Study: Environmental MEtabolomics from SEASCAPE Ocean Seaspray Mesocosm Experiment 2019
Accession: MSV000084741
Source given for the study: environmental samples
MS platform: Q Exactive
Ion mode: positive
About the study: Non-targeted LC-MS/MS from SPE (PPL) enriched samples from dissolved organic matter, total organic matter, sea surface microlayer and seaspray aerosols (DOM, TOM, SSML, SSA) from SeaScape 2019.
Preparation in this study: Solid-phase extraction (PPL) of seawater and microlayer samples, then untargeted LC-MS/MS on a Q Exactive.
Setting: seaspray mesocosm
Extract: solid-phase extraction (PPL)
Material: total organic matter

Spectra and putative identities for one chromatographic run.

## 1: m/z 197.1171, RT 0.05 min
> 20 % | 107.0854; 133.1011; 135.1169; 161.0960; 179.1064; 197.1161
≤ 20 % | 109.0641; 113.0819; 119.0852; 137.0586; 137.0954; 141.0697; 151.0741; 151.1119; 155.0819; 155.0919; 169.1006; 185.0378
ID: Tentative: Loliolide (C11H16O3, [M+H]+), O1C(=O)C=C2C(C)(C)CC(O)CC12C, or a close isomer.
Annotated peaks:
  197.1161 precursor
  179.1064 C11H15O2+ (H2O lost)
  161.0960 C11H13O+ (2 H2O lost)
  151.1119 C10H15O+ (CH2O2 lost)
  137.0954 C9H13O+ (C2H4O2 lost)
  137.0586 C8H9O2+ (C3H8O lost)
  135.1169 C10H15+ (CH2O3 lost)
  133.1011 C10H13+ (CH2O2 + H2O lost)
  119.0852 C9H11+ (C2H6O3 lost)
  109.0641 C7H9O+ (C4H8O2 lost)
  107.0854 C8H11+ (C3H6O3 lost)

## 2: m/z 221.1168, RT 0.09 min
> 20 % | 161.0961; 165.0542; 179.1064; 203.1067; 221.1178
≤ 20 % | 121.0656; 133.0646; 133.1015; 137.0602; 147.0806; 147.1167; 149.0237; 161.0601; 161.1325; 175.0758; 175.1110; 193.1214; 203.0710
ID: The ion is C13H17O3+.
Annotated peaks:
  221.1178 precursor
  203.1067 C13H15O2+ (H2O lost)
  193.1214 C12H17O2+ (CO lost)
  179.1064 C11H15O2+ (C2H2O lost)
  175.1110 C12H15O+ (CH2O2 lost)
  175.0758 C11H11O2+ (C2H6O lost)
  165.0542 C9H9O3+ (C4H8 lost)
  161.0961 C11H13O+ (C2H4O2 lost)
  161.0601 C10H9O2+ (C3H8O lost)
  149.0237 C8H5O3+ (C5H12 lost)
  147.1167 C11H15+ (C2H2O3 lost)
  147.0806 C10H11O+ (C3H6O2 lost)
  137.0602 C8H9O2+ (C5H8O lost)
  133.1015 C10H13+ (C3H4O3 lost)
  133.0646 C9H9O+ (C4H8O2 lost)
  121.0656 C8H9O+

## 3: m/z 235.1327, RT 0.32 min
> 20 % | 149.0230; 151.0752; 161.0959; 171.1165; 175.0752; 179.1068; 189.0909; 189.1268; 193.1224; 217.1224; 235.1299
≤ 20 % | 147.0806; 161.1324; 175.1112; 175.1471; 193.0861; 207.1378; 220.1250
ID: Not annotated.

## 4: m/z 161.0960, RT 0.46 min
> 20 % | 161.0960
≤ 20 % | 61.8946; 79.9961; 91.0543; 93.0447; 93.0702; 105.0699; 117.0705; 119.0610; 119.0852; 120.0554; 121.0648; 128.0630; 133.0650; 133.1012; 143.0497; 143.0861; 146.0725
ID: The ion is C11H13O+. May be an in-source fragment.
Annotated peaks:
  161.0960 precursor
  146.0725 C10H10O+•
  143.0861 C11H11+ (H2O lost)
  133.1012 C10H13+ (CO lost)
  133.0650 C9H9O+ (C2H4 lost)
  121.0648 C8H9O+ (C3H4 lost)
  119.0852 C9H11+ (C2H2O lost)
  117.0705 C9H9+ (C2H4O lost)
  105.0699 C8H9+ (C3H4O lost)
  93.0702 C7H9+ (C4H4O lost)
  91.0543 C7H7+ (C4H6O lost)

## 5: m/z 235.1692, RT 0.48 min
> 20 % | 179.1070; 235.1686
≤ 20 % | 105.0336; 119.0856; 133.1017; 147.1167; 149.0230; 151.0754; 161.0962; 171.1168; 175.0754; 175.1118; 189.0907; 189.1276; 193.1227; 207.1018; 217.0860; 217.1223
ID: The ion is C15H23O2+.
Annotated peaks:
  235.1686 precursor
  193.1227 C12H17O2+ (C3H6 lost)
  189.1276 C13H17O+ (C2H6O lost)
  179.1070 C11H15O2+ (C4H8 lost)
  175.1118 C12H15O+ (C3H8O lost)
  171.1168 C13H15+ (C2H8O2 lost)
  161.0962 C11H13O+ (C4H10O lost)
  151.0754 C9H11O2+ (C6H12 lost)
  147.1167 C11H15+ (C4H8O2 lost)
  133.1017 C10H13+
  119.0856 C9H11+
  105.0336 C7H5O+

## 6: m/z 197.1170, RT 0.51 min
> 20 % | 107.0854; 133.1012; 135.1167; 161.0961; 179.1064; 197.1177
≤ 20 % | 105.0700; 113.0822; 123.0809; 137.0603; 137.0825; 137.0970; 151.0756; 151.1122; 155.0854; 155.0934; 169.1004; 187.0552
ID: [M+H]+ of C11H16O3. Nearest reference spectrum Loliolide, CC1(C)CC(O)CC2(C)OC(=O)C=C12; the fit is partial, so an isomer is as likely. Class: Organoheterocyclic compounds / Benzofurans.
Annotated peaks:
  197.1177 precursor
  179.1064 C11H15O2+ (H2O lost)
  161.0961 C11H13O+ (2 H2O lost)
  151.1122 C10H15O+ (CH2O2 lost)
  151.0756 C9H11O2+ (C2H6O lost)
  137.0603 C8H9O2+ (C3H8O lost)
  135.1167 C10H15+ (CH2O3 lost)
  133.1012 C10H13+ (CH2O2 + H2O lost)
  123.0809 C8H11O+ (C3H6O2 lost)
  107.0854 C8H11+ (C3H6O3 lost)
  105.0700 C8H9+ (C3H8O3 lost)

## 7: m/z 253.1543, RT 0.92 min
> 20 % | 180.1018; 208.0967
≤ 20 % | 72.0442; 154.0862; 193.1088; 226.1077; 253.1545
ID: C13H21N2O3+; most likely C13H20N2O3 as [M+H]+. No structure assigned.
Structure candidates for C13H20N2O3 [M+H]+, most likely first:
  COc1ccc(OC(=O)N(C)C)c(CN(C)C)c1 0.06
  COc1ccc(CN(C)C)c(OC(=O)N(C)C)c1 0.04
  not listed 0.90
Annotated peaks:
  253.1545 precursor
  208.0967 C11H14NO3+ (C2H7N lost)
  180.1018 C10H14NO2+ (C3H7NO lost)
  154.0862 C8H12NO2+ (C5H9NO lost)
  72.0442 C3H6NO+

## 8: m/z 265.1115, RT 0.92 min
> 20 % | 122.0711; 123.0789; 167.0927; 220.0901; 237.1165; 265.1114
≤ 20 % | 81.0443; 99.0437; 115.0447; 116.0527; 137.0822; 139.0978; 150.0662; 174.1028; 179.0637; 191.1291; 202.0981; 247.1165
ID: The ion is C12H17N4OS+.
Annotated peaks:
  265.1114 precursor
  237.1165 C11H17N4S+ (CO lost)
  220.0901 C11H14N3S+ (CH3NO lost)
  191.1291 C10H15N4+ (C2H2OS lost)
  179.0637 C9H11N2S+ (C3H6N2O lost)
  174.1028 C10H12N3+ (C2H5NOS lost)
  167.0927 C7H11N4O+ (C5H6S lost)
  150.0662 C7H8N3O+
  139.0978 C6H11N4+
  137.0822 C6H9N4+
  123.0789 C6H9N3+•
  122.0711 C6H8N3+
  116.0527 C5H10NS+
  81.0443 C4H5N2+

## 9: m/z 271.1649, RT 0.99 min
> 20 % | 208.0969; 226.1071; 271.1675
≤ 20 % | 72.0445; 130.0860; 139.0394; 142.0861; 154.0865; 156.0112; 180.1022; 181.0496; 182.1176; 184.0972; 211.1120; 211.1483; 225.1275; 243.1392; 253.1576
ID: C13H23N2O4+; most likely C13H22N2O4 as [M+H]+. No structure assigned.
Annotated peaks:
  271.1675 precursor
  226.1071 C11H16NO4+ (C2H7N lost)
  208.0969 C11H14NO3+ (C2H9NO lost)
  184.0972 C9H14NO3+ (C4H9NO lost)
  182.1176 C10H16NO2+ (C3H7NO2 lost)
  180.1022 C10H14NO2+ (C3H9NO2 lost)
  154.0865 C8H12NO2+
  142.0861 C7H12NO2+
  139.0394 C7H7O3+
  130.0860 C6H12NO2+
  72.0445 C3H6NO+

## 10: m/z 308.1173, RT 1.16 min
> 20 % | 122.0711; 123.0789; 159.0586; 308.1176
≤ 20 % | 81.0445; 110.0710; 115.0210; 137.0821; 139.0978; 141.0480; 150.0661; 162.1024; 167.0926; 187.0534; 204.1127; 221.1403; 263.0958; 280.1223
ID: The ion is C13H18N5O2S+.
Annotated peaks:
  308.1176 precursor
  263.0958 C12H15N4OS+ (CH3NO lost)
  187.0534 C7H11N2O2S+
  167.0926 C7H11N4O+
  159.0586 C6H11N2OS+
  139.0978 C6H11N4+
  123.0789 C6H9N3+•
  122.0711 C6H8N3+
  81.0445 C4H5N2+

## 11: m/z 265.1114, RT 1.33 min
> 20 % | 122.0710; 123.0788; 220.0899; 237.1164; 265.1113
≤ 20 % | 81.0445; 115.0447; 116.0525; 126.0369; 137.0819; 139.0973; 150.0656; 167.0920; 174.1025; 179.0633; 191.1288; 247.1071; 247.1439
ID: The ion is C12H17N4OS+.
Annotated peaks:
  265.1113 precursor
  237.1164 C11H17N4S+ (CO lost)
  220.0899 C11H14N3S+ (CH3NO lost)
  191.1288 C10H15N4+ (C2H2OS lost)
  179.0633 C9H11N2S+ (C3H6N2O lost)
  174.1025 C10H12N3+ (C2H5NOS lost)
  167.0920 C7H11N4O+ (C5H6S lost)
  137.0819 C6H9N4+
  126.0369 C6H8NS+
  123.0788 C6H9N3+•
  122.0710 C6H8N3+
  116.0525 C5H10NS+
  81.0445 C4H5N2+

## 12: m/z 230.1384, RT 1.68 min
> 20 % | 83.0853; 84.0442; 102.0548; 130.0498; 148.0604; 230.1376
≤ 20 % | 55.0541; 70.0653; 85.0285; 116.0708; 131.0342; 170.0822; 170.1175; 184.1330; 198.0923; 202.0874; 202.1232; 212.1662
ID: Level 2: C11H19NO4 | [M+H]+ | C(CCC(=O)O)(NC1CCCCC1)C(=O)O Stereochemistry is not determined.
Annotated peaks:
  230.1376 precursor
  184.1330 C10H18NO2+ (CH2O2 lost)
  148.0604 C5H10NO4+ (*NC(CCC(=O)O)C(=O)O)
  131.0342 C5H7O4+ (*C(CCC(=O)O)C(=O)O)
  130.0498 C5H8NO3+
  102.0548 C4H8NO2+
  84.0442 C4H6NO+
  83.0853 C6H11+ (*C1CCCCC1)
  55.0541 C4H7+
